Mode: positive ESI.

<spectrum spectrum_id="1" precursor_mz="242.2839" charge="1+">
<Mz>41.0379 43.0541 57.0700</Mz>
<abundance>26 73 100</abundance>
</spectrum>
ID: The ion is C16H36N+. Likely class: Organonitrogen compounds. Retention time: 343 s.
Peak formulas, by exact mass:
- 41.0379 = C3H5+
- 43.0541 = C3H7+
- 57.0700 = C4H9+

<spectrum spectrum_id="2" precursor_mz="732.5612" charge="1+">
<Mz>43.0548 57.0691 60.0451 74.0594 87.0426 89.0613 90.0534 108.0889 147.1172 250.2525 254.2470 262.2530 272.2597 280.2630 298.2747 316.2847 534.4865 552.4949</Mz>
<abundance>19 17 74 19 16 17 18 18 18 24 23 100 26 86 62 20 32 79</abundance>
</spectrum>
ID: C40H78NO10+; most likely C40H77NO10 as [M+H]+. No structure assigned. Retention time: 347 s.
Peak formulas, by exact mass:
- 43.0548 = C3H7+
- 57.0691 = C4H9+
- 60.0451 = C2H6NO+
- 74.0594 = C3H8NO+
- 87.0426 = C4H7O2+
- 147.1172 = C11H15+
- 250.2525 = C17H32N+
- 254.2470 = C16H32NO+
- 262.2530 = C18H32N+
- 280.2630 = C18H34NO+
- 298.2747 = C18H36NO2+
- 316.2847 = C18H38NO3+
- 534.4865 = C34H64NO3+
- 552.4949 = C34H66NO4+

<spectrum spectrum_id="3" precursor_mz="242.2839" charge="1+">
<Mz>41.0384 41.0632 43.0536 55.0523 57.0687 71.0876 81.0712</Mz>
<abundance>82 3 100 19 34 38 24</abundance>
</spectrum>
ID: The ion is C16H36N+. Retention time: 348 s.
Peak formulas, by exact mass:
- 41.0384 = C3H5+
- 43.0536 = C3H7+
- 57.0687 = C4H9+

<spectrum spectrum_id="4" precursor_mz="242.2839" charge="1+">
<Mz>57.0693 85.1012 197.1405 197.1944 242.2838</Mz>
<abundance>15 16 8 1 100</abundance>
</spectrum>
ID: The ion is C16H36N+. Likely class: Organonitrogen compounds. Retention time: 350 s.
Peak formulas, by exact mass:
- 57.0693 = C4H9+
- 85.1012 = C6H13+
- 242.2838 = C16H36N+ (precursor)

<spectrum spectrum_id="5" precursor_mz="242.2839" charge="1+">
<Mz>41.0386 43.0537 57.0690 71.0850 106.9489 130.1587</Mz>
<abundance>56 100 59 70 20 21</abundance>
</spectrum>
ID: The ion is C16H36N+. Likely class: Organonitrogen compounds. Retention time: 352 s.
Peak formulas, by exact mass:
- 41.0386 = C3H5+
- 43.0537 = C3H7+
- 57.0690 = C4H9+
- 71.0850 = C5H11+
- 130.1587 = C8H20N+

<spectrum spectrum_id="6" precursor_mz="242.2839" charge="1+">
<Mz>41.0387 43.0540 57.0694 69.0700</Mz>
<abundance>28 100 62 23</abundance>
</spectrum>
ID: The ion is C16H36N+. Likely class: Organonitrogen compounds. Retention time: 352 s.
Peak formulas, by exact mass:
- 41.0387 = C3H5+
- 43.0540 = C3H7+
- 57.0694 = C4H9+
- 69.0700 = C5H9+

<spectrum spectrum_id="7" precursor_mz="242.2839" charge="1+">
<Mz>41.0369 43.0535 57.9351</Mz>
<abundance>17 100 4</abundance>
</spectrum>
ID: The ion is C16H36N+. Retention time: 355 s.
Peak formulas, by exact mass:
- 43.0535 = C3H7+

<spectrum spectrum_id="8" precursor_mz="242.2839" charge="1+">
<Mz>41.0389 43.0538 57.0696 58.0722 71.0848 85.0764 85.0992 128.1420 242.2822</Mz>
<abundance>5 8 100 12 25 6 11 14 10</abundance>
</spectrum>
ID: The ion is C16H36N+. Likely class: Organonitrogen compounds. Retention time: 357 s.
Peak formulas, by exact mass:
- 41.0389 = C3H5+
- 43.0538 = C3H7+
- 57.0696 = C4H9+
- 71.0848 = C5H11+
- 128.1420 = C8H18N+
- 242.2822 = C16H36N+ (precursor)

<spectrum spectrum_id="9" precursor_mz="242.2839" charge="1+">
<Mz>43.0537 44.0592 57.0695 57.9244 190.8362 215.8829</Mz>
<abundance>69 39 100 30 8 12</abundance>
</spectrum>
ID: The ion is C16H36N+. Likely class: Organonitrogen compounds. Retention time: 369 s.
Peak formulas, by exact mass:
- 43.0537 = C3H7+
- 57.0695 = C4H9+

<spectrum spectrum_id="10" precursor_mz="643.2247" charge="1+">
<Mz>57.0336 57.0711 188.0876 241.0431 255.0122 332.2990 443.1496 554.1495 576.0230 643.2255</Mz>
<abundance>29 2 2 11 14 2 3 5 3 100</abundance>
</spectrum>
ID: Not annotated. Retention time: 401 s.

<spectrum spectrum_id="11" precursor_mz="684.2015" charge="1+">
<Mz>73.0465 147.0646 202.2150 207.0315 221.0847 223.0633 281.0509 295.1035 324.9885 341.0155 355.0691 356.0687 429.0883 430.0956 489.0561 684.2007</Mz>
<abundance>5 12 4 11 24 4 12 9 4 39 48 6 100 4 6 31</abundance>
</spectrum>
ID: Not annotated. Retention time: 423 s.

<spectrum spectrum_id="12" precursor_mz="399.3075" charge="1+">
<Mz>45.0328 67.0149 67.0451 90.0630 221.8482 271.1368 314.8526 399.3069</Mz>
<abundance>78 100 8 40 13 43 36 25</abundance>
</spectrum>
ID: No confident match or formula. Retention time: 479 s.

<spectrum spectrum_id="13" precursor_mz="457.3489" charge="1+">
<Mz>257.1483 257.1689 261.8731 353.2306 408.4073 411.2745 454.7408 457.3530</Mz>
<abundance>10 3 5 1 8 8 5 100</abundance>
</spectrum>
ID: No annotation. Retention time: 559 s.

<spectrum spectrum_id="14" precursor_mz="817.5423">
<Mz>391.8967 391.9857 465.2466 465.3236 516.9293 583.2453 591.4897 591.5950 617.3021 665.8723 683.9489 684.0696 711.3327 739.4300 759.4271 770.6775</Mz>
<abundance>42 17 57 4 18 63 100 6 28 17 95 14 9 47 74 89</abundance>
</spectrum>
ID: Not annotated. Retention time: 585 s.

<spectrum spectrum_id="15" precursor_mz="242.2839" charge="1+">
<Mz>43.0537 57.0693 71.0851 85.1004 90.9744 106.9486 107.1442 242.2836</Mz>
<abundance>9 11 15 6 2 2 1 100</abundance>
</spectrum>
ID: The ion is C16H36N+. Likely class: Organonitrogen compounds. Retention time: 588 s.
Peak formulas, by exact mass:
- 43.0537 = C3H7+
- 57.0693 = C4H9+
- 71.0851 = C5H11+
- 85.1004 = C6H13+
- 242.2836 = C16H36N+ (precursor)

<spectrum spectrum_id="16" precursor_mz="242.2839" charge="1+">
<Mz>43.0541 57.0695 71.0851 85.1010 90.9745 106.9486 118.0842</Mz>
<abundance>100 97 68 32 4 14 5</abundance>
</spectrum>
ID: The ion is C16H36N+. Likely class: Organonitrogen compounds. Retention time: 588 s.
Peak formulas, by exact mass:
- 43.0541 = C3H7+
- 57.0695 = C4H9+
- 71.0851 = C5H11+
- 85.1010 = C6H13+

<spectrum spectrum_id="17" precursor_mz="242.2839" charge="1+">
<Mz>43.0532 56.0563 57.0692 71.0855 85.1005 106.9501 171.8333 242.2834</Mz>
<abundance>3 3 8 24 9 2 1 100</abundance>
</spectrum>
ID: The ion is C16H36N+. Likely class: Organonitrogen compounds. Retention time: 589 s.
Peak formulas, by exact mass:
- 43.0532 = C3H7+
- 57.0692 = C4H9+
- 71.0855 = C5H11+
- 85.1005 = C6H13+
- 242.2834 = C16H36N+ (precursor)

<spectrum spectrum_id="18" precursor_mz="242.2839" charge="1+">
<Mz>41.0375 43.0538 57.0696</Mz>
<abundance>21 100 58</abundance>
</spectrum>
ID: The ion is C16H36N+. Likely class: Organonitrogen compounds. Retention time: 589 s.
Peak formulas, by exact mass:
- 41.0375 = C3H5+
- 43.0538 = C3H7+
- 57.0696 = C4H9+

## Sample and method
Organism or sample type: Thapsia garganica
Preparation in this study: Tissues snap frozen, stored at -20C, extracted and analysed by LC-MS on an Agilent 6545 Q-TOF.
Study: Thapsia Chemical Defense
